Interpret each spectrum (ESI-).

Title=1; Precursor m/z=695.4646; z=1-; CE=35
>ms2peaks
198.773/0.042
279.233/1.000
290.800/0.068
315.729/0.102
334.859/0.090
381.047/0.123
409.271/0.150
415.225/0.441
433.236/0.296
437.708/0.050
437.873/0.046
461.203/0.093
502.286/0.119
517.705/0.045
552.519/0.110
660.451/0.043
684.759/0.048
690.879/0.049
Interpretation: Ion formula C39H68O8P-; adduct and structure open. Class: Glycerophospholipids. Confidence 0.96. Retention time: 5640 s.

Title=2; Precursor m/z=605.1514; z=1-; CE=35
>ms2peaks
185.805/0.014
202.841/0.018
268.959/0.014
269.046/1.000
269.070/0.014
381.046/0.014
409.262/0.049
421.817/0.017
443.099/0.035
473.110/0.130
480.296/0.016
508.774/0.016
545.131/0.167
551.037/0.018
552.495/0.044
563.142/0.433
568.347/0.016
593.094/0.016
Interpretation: Ion formula C28H29O15-; adduct and structure open. Confidence 1.00. Retention time: 5843 s.

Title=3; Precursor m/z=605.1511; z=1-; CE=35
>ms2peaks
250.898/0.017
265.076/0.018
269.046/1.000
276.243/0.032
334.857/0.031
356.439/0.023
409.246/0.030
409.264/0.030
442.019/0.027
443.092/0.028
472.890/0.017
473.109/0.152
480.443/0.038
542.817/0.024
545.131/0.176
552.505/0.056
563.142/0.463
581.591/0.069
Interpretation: Ion formula C28H29O15-; adduct and structure open. Confidence 1.00. Retention time: 5786 s.

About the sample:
Listed for the study as a whole: Petroselinum crispum, blank sample
Instrument: LTQ-FT (Thermo Fisher Scientific)
This injection: treatment: greenhouse grown, 34S labeled; organism: Petroselinum crispum; cultivar: Paramount; tissue: shoot
Dataset: LC-MS analysis of parsley
Repository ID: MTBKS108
